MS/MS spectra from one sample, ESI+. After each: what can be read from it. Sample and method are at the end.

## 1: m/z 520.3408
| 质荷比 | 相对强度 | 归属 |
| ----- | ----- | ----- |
| 520.3402 | 999 | precursor |
| 184.0727 | 625 | C5H15NO4P+ |
| 502.3298 | 519 | C26H49NO6P+ (loss of H2O) |
| 104.1070 | 117 | C5H14NO+ |
| 337.2742 | 61 | C21H37O3+ |
| 124.9995 | 58 | C2H6O4P+ |
| 518.6891 | 47 |  |
| 258.1100 | 41 | C8H21NO6P+ |
| 443.2563 | 34 | C23H40O6P+ (loss of C3H11NO) |
| 86.0970 | 31 | C5H12N+ |
| 166.0620 | 18 |  |
Interpretation: LPC 18:2, C26H50NO7P, [M+H]+; lysophosphatidylcholine by its class-specific fragments. It comes off at 1.3 min.

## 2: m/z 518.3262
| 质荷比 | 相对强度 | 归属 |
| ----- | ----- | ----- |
| 518.3246 | 999 | precursor |
| 184.0727 | 251 | C5H15NO4P+ |
| 515.3115 | 198 |  |
| 500.3117 | 71 | C26H47NO6P+ (loss of H2O) |
| 515.3711 | 37 |  |
| 104.1064 | 27 | C5H14NO+ |
| 381.2998 | 17 | C23H41O4+ |
| 415.2095 | 16 |  |
| 501.2159 | 14 |  |
| 159.0641 | 14 | C7H11O4+ |
| 124.9995 | 12 | C2H6O4P+ |
| 365.1373 | 10 |  |
| 119.0848 | 9 |  |
| 516.6785 | 8 |  |
| 335.1246 | 7 |  |
| 441.3207 | 6 |  |
| 335.2590 | 6 |  |
| 426.3011 | 6 |  |
| 501.2898 | 5 |  |
| 258.1085 | 5 |  |
Interpretation: LPC 18:3, C26H48NO7P, [M+H]+; lysophosphatidylcholine by its class-specific fragments. The chain is known only by its carbons and double bonds. It comes off at 1.0 min.

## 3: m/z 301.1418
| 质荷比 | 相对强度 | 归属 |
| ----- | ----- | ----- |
| 301.1403 | 999 | precursor |
| 149.0217 | 162 | C6H6NaO3+ |
| 295.1952 | 28 |  |
| 284.2905 | 6 |  |
Interpretation: Composition C16H22NaO4+; not identified further. It comes off at 2.2 min.
Structure candidates for C16H22O4 [M+Na]+, most likely first: 14% Dibutyl phthalate, CCCCOC(=O)c1ccccc1C(=O)OCCCC; 86% something else

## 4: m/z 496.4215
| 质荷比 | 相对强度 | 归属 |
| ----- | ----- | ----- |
| 496.4220 | 999 | precursor |
| 283.1760 | 642 | C12H27O7+ |
| 479.3946 | 177 | C26H55O7+ (loss of NH3) |
| 133.0860 | 121 |  |
| 177.1118 | 71 |  |
| 184.0729 | 62 |  |
| 89.0604 | 44 |  |
| 239.1496 | 19 |  |
| 195.1225 | 17 |  |
| 478.3307 | 16 |  |
Interpretation: Likely formula C26H54O7 ([M+NH4]+, ion C26H58NO7+). Likely class: Organooxygen compounds. It comes off at 2.4 min.
Structure candidates for C26H54O7 [M+NH4]+, most likely first: 30% 3,6,9,12,15,18-Hexaoxadotriacontan-1-ol, CCCCCCCCCCCCCCOCCOCCOCCOCCOCCOCCO; 7% CCCCCCCCCCCCC(C)OCCOCCOCCOCCOCCOCCO (in silico); 63% something else

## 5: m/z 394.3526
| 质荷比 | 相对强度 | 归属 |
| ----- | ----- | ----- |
| 195.1230 | 999 | C8H19O5+ |
| 377.3273 | 537 | C21H45O5+ (loss of NH3) |
| 394.3536 | 338 | precursor |
| 149.0231 | 213 |  |
| 133.0860 | 175 |  |
| 89.0605 | 115 |  |
| 391.2856 | 67 |  |
| 177.1116 | 57 |  |
| 151.0952 | 44 | C6H15O4+ |
| 167.0329 | 27 |  |
| 377.0937 | 24 |  |
| 279.1614 | 22 |  |
Interpretation: Likely formula C21H44O5 ([M+NH4]+, ion C21H48NO5+). Likely class: Organooxygen compounds. It comes off at 2.1 min.
Structure candidates for C21H44O5 [M+NH4]+, most likely first: 26% 2-[2-[2-(2-tridecoxyethoxy)ethoxy]ethoxy]ethanol, CCCCCCCCCCCCCOCCOCCOCCOCCO; 3% 2-[2-[2-[2-(11-methyldodecoxy)ethoxy]ethoxy]ethoxy]ethanol, CC(C)CCCCCCCCCCOCCOCCOCCOCCO; 71% something else

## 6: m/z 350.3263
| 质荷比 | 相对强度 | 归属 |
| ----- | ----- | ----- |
| 151.0959 | 999 | C6H15O4+ |
| 333.3005 | 188 | C19H41O4+ (loss of NH3) |
| 89.0590 | 132 |  |
| 350.3279 | 123 | precursor |
| 274.2736 | 85 | C16H36NO2+ (loss of C3H8O2) |
| 133.0853 | 65 |  |
| 191.1775 | 43 |  |
| 149.0210 | 39 |  |
Interpretation: Likely formula C19H40O4 ([M+NH4]+, ion C19H44NO4+). Likely class: Organooxygen compounds. It comes off at 2.3 min.
Structure candidates for C19H40O4 [M+NH4]+, most likely first: 50% 2-[2-(2-tridecoxyethoxy)ethoxy]ethanol, CCCCCCCCCCCCCOCCOCCOCCO; 50% something else

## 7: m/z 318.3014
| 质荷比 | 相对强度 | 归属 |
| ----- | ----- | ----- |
| 318.3004 | 999 | precursor |
| 274.2737 | 654 | C16H36NO2+ (loss of C2H4O) |
| 256.2618 | 294 | C16H34NO+ (loss of C2H6O2) |
| 299.2570 | 65 |  |
| 283.2619 | 22 |  |
| 300.2871 | 18 |  |
Interpretation: Composition C18H40NO3+; not identified further. It comes off at 1.0 min.

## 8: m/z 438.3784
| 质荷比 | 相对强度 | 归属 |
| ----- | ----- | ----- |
| 239.1493 | 999 | C10H23O6+ |
| 438.3804 | 815 | precursor |
| 421.3539 | 482 | C23H49O6+ (loss of NH3) |
| 399.3101 | 266 |  |
| 133.0859 | 241 |  |
| 89.0605 | 118 |  |
| 377.3287 | 79 |  |
| 177.1120 | 70 |  |
| 195.1215 | 57 | C8H19O5+ |
| 394.3547 | 45 |  |
| 151.0962 | 29 |  |
Interpretation: Likely formula C23H48O6 ([M+NH4]+, ion C23H52NO6+). Likely class: Organooxygen compounds. It comes off at 2.1 min.
Structure candidates for C23H48O6 [M+NH4]+, most likely first: 20% 2-[2-[2-[2-(2-tridecoxyethoxy)ethoxy]ethoxy]ethoxy]ethanol, CCCCCCCCCCCCCOCCOCCOCCOCCOCCO; 8% CCCCCCCCCCCC(C)OCCOCCOCCOCCOCCO (in silico); 3% CC(C)CC(C)CCCC(C)CCOCCOCCOCCOCCOCCO; 69% something else

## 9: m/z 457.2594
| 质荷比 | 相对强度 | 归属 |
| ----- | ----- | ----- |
| 457.2546 | 999 | precursor |
| 163.0750 | 312 | C10H11O2+ |
| 59.0625 | 193 |  |
| 161.1321 | 157 | C12H17+ |
| 343.1543 | 110 | C20H23O5+ |
| 133.1008 | 43 | C10H13+ |
| 119.0857 | 32 | C9H11+ |
| 422.3371 | 27 |  |
| 360.1817 | 24 |  |
| 135.0800 | 22 | C9H11O+ |
| 440.3474 | 18 |  |
| 404.3280 | 16 |  |
| 355.2181 | 9 |  |
| 88.1130 | 9 |  |
| 159.1164 | 8 |  |
| 376.3330 | 7 |  |
Interpretation: Composition C27H37O6+; not identified further. It comes off at 0.9 min.

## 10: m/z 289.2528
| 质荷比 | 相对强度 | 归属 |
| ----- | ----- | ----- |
| 191.1778 | 999 | C14H23+ (loss of C6H10O) |
| 135.1168 | 219 | C10H15+ |
| 289.2524 | 215 | precursor |
| 121.1003 | 108 | C9H13+ |
| 149.1320 | 104 | C11H17+ |
| 137.1310 | 74 |  |
| 123.1166 | 55 | C9H15+ |
| 215.1778 | 43 | C16H23+ (loss of C4H10O) |
| 95.0872 | 37 |  |
| 271.2530 | 34 |  |
| 69.0717 | 27 |  |
| 145.1016 | 26 |  |
| 107.0905 | 24 |  |
| 81.0721 | 22 |  |
| 109.1014 | 21 |  |
Interpretation: Composition C20H33O+; not identified further. It comes off at 2.0 min.

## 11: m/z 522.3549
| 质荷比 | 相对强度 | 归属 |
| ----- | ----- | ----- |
| 522.3565 | 999 | precursor |
| 184.0736 | 709 | C5H15NO4P+ |
| 499.3512 | 341 |  |
| 504.3468 | 44 | C26H51NO6P+ (loss of H2O) |
| 481.3395 | 27 |  |
| 186.0781 | 24 |  |
| 124.9998 | 20 |  |
| 185.0771 | 19 |  |
Interpretation: Composition C26H53NO7P+; not identified further. Likely class: Glycerophospholipids. It comes off at 1.5 min.

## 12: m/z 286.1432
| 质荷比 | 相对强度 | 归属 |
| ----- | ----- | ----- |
| 286.1446 | 999 | precursor |
| 201.0549 | 680 | C12H9O3+ (loss of C5H11N) |
| 135.0439 | 151 | C8H7O2+ |
| 115.0544 | 130 | C9H7+ |
| 143.0485 | 110 | C10H7O+ |
| 171.0440 | 83 | C11H7O2+ |
| 173.0597 | 38 | C11H9O2+ |
| 159.0436 | 24 | C10H7O2+ |
Interpretation: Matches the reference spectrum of Piperine. Formula C17H19NO3, ion [M+H]+, structure O=C(C=CC=Cc1ccc2c(c1)OCO2)N1CCCCC1. Compound class: Alkaloids and derivatives. It comes off at 0.6 min.

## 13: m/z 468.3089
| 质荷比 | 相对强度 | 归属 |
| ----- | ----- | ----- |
| 468.3098 | 999 | precursor |
| 184.0732 | 392 | C5H15NO4P+ |
| 301.1382 | 216 |  |
| 455.2515 | 199 |  |
| 427.2349 | 103 |  |
| 455.2987 | 78 |  |
| 371.2009 | 67 |  |
| 104.1064 | 55 | C5H14NO+ |
| 313.1433 | 55 |  |
| 450.2939 | 52 | C22H45NO6P+ (loss of H2O) |
| 455.1612 | 45 |  |
| 283.1779 | 45 |  |
| 149.0233 | 41 | C8H5O3+ |
| 451.3420 | 38 |  |
| 205.0849 | 38 | C12H13O3+ |
| 427.2715 | 37 |  |
| 433.3381 | 33 |  |
| 427.2998 | 32 |  |
| 427.3416 | 30 |  |
| 124.9993 | 26 | C2H6O4P+ |
| 415.3252 | 25 |  |
| 133.0878 | 25 |  |
| 313.2846 | 23 |  |
| 410.2755 | 21 |  |
| 285.2424 | 20 | C17H33O3+ |
| 371.3202 | 20 |  |
| 291.2151 | 19 |  |
| 313.2171 | 19 |  |
| 371.1625 | 19 |  |
| 455.3586 | 18 |  |
| 279.1599 | 16 |  |
| 415.3447 | 15 |  |
| 433.3220 | 15 |  |
| 409.3310 | 15 |  |
| 451.2971 | 13 |  |
| 387.3340 | 13 |  |
Interpretation: LPC 14:0, C22H46NO7P, [M+H]+; lysophosphatidylcholine by its class-specific fragments. The spectrum gives chain length, not branching or attachment site. It comes off at 1.1 min.

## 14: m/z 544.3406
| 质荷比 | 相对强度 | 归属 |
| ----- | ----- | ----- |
| 544.3404 | 999 | precursor |
| 184.0733 | 447 | C5H15NO4P+ |
| 526.3308 | 211 | C28H49NO6P+ (loss of H2O) |
| 104.1075 | 66 | C5H14NO+ |
| 542.6115 | 22 |  |
| 124.9999 | 22 | C2H6O4P+ |
| 485.2553 | 18 |  |
| 258.1109 | 14 |  |
| 86.0974 | 13 |  |
Interpretation: lysophosphatidylcholine; LPC 20:4; C28H50NO7P; [M+H]+. Double-bond position and branching are not determined. It comes off at 1.3 min.

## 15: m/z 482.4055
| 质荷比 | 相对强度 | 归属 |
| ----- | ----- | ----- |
| 482.4054 | 999 | precursor |
| 283.1755 | 726 | C12H27O7+ |
| 465.3795 | 247 | C25H53O7+ (loss of NH3) |
| 133.0854 | 169 |  |
| 177.1116 | 102 |  |
| 89.0601 | 80 |  |
| 239.1489 | 26 |  |
| 195.1221 | 23 |  |
| 191.1789 | 17 |  |
Interpretation: Likely formula C25H52O7 ([M+NH4]+, ion C25H56NO7+). Likely class: Organooxygen compounds. It comes off at 2.0 min.
Structure candidates for C25H52O7 [M+NH4]+, most likely first: 22% CCCCCCCCCCCCCOCCOCCOCCOCCOCCOCCO; 10% CCCCCCCCCCCC(C)OCCOCCOCCOCCOCCOCCO (in silico); 68% something else

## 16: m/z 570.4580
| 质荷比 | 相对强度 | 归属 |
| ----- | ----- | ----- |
| 570.4590 | 999 | precursor |
| 371.2287 | 440 | C16H35O9+ |
| 548.3725 | 202 |  |
| 133.0857 | 111 | C6H13O3+ |
| 553.4324 | 73 | C29H61O9+ (loss of NH3) |
| 177.1116 | 71 | C8H17O4+ |
| 512.3618 | 45 |  |
| 89.0602 | 43 | C4H9O2+ |
| 531.2762 | 32 |  |
| 184.0731 | 30 |  |
| 511.2807 | 30 |  |
| 504.3439 | 23 |  |
| 327.2003 | 20 | C14H31O8+ |
| 530.3571 | 20 |  |
| 221.1378 | 19 | C10H21O5+ |
| 283.1743 | 17 |  |
| 568.6459 | 11 |  |
| 445.2693 | 10 |  |
| 265.1641 | 9 |  |
Interpretation: Likely formula C29H60O9 ([M+NH4]+, ion C29H64NO9+). It comes off at 1.9 min.
Structure candidates for C29H60O9 [M+NH4]+, most likely first: 23% CCCCCCCCCCCC(C)OCCOCCOCCOCCOCCOCCOCCOCCO; 6% CCCCCCCCCCCCCOCCOCCOCCOCCOCCOCCOCCOCCO; 3% CCCCCCC(CCCCCC)OCCOCCOCCOCCOCCOCCOCCOCCO (in silico); 68% something else

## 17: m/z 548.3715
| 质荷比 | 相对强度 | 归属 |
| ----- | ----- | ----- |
| 548.3699 | 999 | precursor |
| 504.3442 | 212 | C26H51NO6P+ (loss of C2H4O) |
| 184.0728 | 174 | C5H15NO4P+ |
| 531.2751 | 152 |  |
| 445.2711 | 117 | C23H42O6P+ |
| 530.3599 | 62 | C28H53NO6P+ (loss of H2O) |
| 119.0855 | 58 | C9H11+ |
| 502.3280 | 55 | C26H49NO6P+ (loss of C2H6O) |
| 104.1068 | 37 | C5H14NO+ |
| 489.2383 | 25 |  |
| 443.2541 | 17 |  |
| 397.2009 | 17 |  |
| 263.1294 | 16 |  |
| 337.2059 | 14 |  |
| 133.0638 | 14 | C9H9O+ |
| 435.1692 | 13 |  |
| 546.6274 | 9 |  |
| 325.2127 | 8 |  |
| 411.1756 | 8 |  |
| 495.3408 | 8 |  |
| 124.9990 | 7 |  |
| 504.2608 | 6 |  |
| 319.1947 | 6 |  |
| 504.4104 | 6 |  |
| 301.1408 | 6 |  |
| 365.3080 | 6 |  |
| 477.3931 | 6 |  |
| 307.1159 | 5 |  |
| 495.3984 | 5 |  |
Interpretation: [M+H]+ of LPC 20:2, C28H54NO7P (rule-based lipid annotation). It comes off at 1.9 min.

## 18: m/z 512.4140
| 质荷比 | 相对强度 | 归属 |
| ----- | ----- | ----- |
| 512.4186 | 999 | precursor |
| 327.2031 | 487 | C14H31O8+ |
| 498.3486 | 238 |  |
| 495.3921 | 140 |  |
| 133.0861 | 122 | C6H13O3+ |
| 497.3438 | 94 |  |
| 177.1123 | 63 | C8H17O4+ |
| 184.0740 | 46 |  |
| 89.0606 | 40 | C4H9O2+ |
| 480.3390 | 29 |  |
| 185.0763 | 19 |  |
| 283.1768 | 19 |  |
| 221.1391 | 17 |  |
| 239.1501 | 15 |  |
| 479.3347 | 12 |  |
| 186.0785 | 12 |  |
| 477.3943 | 11 |  |
Interpretation: Likely formula C26H54O8 ([M+NH4]+, ion C26H58NO8+). Likely class: Organooxygen compounds. It comes off at 1.6 min.
Structure candidates for C26H54O8 [M+NH4]+, most likely first: 18% Dodecylheptaglycol, CCCCCCCCCCCCOCCOCCOCCOCCOCCOCCOCCO; 7% CCCCCCCCCCC(C)OCCOCCOCCOCCOCCOCCOCCO (in silico); 6% CCCCCCCC(CCCC)OCCOCCOCCOCCOCCOCCOCCO; 69% something else

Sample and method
Run details: run type: pooled QC; method: QTOF positive mode
Study: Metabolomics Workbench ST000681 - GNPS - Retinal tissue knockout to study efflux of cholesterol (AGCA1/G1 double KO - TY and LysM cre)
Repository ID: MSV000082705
